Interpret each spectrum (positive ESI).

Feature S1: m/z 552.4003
    552.398, 999 [C28H59NO7P+ (precursor)]
    184.072, 209
    534.389, 103 [C28H57NO6P+]
    104.107, 39 [C5H14NO+]
    411.343, 13 [C25H47O4+]
    369.333, 11 [C23H45O3+]
    124.998, 11 [C2H6O4P+]
    550.639, 9
    86.096, 7
    258.110, 7
    475.310, 6
Identity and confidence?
LPC 20:0, C28H58NO7P, [M+H]+; lysophosphatidylcholine by its class-specific fragments. Retention 3.4 min.

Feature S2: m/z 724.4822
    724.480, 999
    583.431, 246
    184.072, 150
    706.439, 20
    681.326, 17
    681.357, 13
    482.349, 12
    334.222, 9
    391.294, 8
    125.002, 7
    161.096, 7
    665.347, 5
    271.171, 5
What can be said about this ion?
Fragments are those of a phosphatidylcholine. Mass fits PC 32:5, C40H70NO8P, as [M+H]+. Retention 3.5 min.

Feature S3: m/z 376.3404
    341.304, 999 [C21H41O3+]
    359.315, 566 [C21H43O4+]
    267.268, 152 [C18H35O+]
    376.339, 137 [C21H46NO4+ (precursor)]
    285.278, 52 [C18H37O2+]
    95.086, 29
    71.086, 24
    57.073, 22
Best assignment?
Likely formula C21H42O4 ([M+NH4]+, ion C21H46NO4+). Likely class: Glycerolipids. Retention 3.7 min.

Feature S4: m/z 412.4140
    395.388, 999 [C26H51O2+]
    412.416, 247 [C26H54NO2+ (precursor)]
    88.113, 232
    100.113, 120
    184.072, 43
    109.101, 38
    123.117, 30
    395.308, 27
    377.374, 26
    111.116, 26
    83.087, 26
    394.372, 24
    151.148, 22
    191.182, 21
What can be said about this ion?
Composition C26H54NO2+; not identified further. Likely class: Fatty Acyls. Retention 3.8 min.

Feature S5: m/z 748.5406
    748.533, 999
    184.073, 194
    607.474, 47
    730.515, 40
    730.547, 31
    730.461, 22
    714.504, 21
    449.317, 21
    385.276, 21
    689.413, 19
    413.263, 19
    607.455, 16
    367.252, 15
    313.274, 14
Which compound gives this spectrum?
Unassigned. Retention 4.0 min.

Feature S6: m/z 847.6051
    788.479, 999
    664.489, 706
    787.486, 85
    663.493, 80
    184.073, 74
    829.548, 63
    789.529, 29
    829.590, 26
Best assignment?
No annotation. Retention 4.2 min.

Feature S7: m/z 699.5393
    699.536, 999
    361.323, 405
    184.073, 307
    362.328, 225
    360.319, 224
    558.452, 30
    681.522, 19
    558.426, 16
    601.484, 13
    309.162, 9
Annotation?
Fragments are those of a sphingomyelin. Mass fits SM 34:3;O2, C39H75N2O6P, as [M+H]+. Sum composition; the individual chains are not resolved. Retention 4.5 min.

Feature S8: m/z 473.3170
    473.315, 999 [C29H46O3P+ (precursor)]
    361.189, 933 [C21H30O3P+]
    417.252, 510 [C25H38O3P+]
    305.129, 273 [C17H22O3P+]
    249.068, 209
    413.259, 82
Identity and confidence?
Likely formula C29H45O3P ([M+H]+, ion C29H46O3P+). Likely class: Benzene and substituted derivatives. Retention 4.7 min.
Possible structures for C29H45O3P [M+H]+ (probability): CC(C)(C)c1ccc(OP(C)(=O)Oc2ccc(C(C)(C)C)cc2C(C)(C)C)c(C(C)(C)C)c1: 0.25; bis(2,4-ditert-butylphenyl) methyl phosphite, COP(Oc1ccc(C(C)(C)C)cc1C(C)(C)C)Oc1ccc(C(C)(C)C)cc1C(C)(C)C: 0.14; Cc1cc(C(C)(C)C)c(OP(O)Oc2ccc(C(C)(C)C)cc2C(C)(C)C)c(C(C)(C)C)c1: 0.11; other: 0.50

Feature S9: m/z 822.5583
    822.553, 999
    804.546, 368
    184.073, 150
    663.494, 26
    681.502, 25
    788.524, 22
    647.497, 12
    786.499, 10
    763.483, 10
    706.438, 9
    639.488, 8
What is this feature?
Unknown. Retention 4.7 min.

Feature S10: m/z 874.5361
    597.484, 999
    857.511, 171 [C45H78O13P+]
    816.567, 114
    184.073, 85
    313.271, 62 [C19H37O3+]
    856.565, 28
Annotation?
PI 36:5, C45H77O13P, [M+NH4]+; phosphatidylinositol by its class-specific fragments. Only the total of carbons and double bonds is known. Retention 4.7 min.

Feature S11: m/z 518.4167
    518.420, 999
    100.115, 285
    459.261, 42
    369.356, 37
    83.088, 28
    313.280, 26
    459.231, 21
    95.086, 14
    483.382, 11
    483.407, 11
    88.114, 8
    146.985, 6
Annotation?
Unknown. Retention 4.8 min.

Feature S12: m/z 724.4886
    724.489, 999 [C40H71NO8P+ (precursor)]
    184.073, 204
    541.477, 43
    583.488, 40
    665.466, 35
    706.476, 22 [C40H69NO7P+]
    535.479, 18
    722.235, 17
    715.863, 15
    186.077, 13
    551.504, 13 [C35H67O4+]
    185.078, 11
    361.273, 10 [C23H37O3+]
    341.303, 10 [C21H41O3+]
Which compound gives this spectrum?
Level 3: PC 32:5 | C40H70NO8P | [M+H]+. Retention 5.0 min.

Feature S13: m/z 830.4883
    830.498, 999 [C44H74NNaO10P+ (precursor)]
    645.479, 119
    184.072, 61
    771.483, 57
    623.500, 52
    207.997, 50 [C3H8NNaO6P+]
    743.452, 43
    647.498, 42
    812.549, 17
    812.606, 16
    812.514, 15
    689.502, 12
    772.534, 11
    812.573, 10
Annotation?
Likely formula C44H74NO10P ([M+Na]+, ion C44H74NNaO10P+). Retention 5.1 min.

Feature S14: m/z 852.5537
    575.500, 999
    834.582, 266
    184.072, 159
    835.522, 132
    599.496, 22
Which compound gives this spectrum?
[M+NH4]+ of PI 34:2, C43H79O13P (rule-based lipid annotation). Only the total of carbons and double bonds is known. Retention 5.2 min.

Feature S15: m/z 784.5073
    599.498, 999
    784.506, 371 [C42H75NO10P+ (precursor)]
    313.273, 135 [C19H37O3+]
    374.268, 21
What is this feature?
Level 3: PS 36:4 | C42H74NO10P | [M+H]+. Retention 5.2 min.

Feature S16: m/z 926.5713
    926.584, 999 [C49H85NO13P+ (precursor)]
    649.515, 649
    839.553, 178
    868.599, 166
    909.542, 75 [C49H82O13P+]
    184.073, 44
    838.553, 37
    385.264, 35
    909.573, 31
    908.587, 30
    599.508, 27
    834.569, 25
    647.445, 22
    867.584, 20
Identity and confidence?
PI 40:7, C49H81O13P, [M+NH4]+; phosphatidylinositol by its class-specific fragments. Retention 5.2 min.

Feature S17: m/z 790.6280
    790.622, 999 [C44H89NO8P+ (precursor)]
    649.512, 389 [C36H74O7P+]
    184.073, 269
    601.509, 157
    772.526, 113
    647.498, 82 [C36H72O7P+]
    496.337, 60 [C24H51NO7P+]
    773.518, 44
    703.559, 40 [C40H80O7P+]
    605.546, 31 [C39H73O4+]
    385.271, 28
    772.612, 24
    599.499, 24
    600.502, 18
What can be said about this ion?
Fragments are those of a phosphatidylcholine. Mass fits PC 36:0, C44H88NO8P, as [M+H]+. Retention 5.2 min.

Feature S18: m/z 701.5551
    701.552, 999 [C39H78N2O6P+ (precursor)]
    184.073, 946
    683.543, 182 [C39H76N2O5P+]
    125.000, 116 [C2H6O4P+]
    699.319, 85
    184.962, 62
    184.856, 59
    185.167, 48
    86.098, 43
    185.065, 32
    166.062, 27
What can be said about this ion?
SM 34:2;O2, C39H77N2O6P, [M+H]+; sphingomyelin by its class-specific fragments. Retention 5.3 min.

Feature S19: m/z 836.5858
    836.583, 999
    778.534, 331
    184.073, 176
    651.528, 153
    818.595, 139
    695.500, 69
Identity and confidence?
Not annotated. Retention 5.6 min.

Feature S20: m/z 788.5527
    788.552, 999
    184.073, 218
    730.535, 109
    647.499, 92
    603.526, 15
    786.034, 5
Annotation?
Lipid: PC O-38:8 (C46H78NO7P, [M+H]+). Retention 5.6 min.

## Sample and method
Sample origin: Mus musculus
Health: control
Enos background: +/+
Material: kidney
Genotype: db/m
Data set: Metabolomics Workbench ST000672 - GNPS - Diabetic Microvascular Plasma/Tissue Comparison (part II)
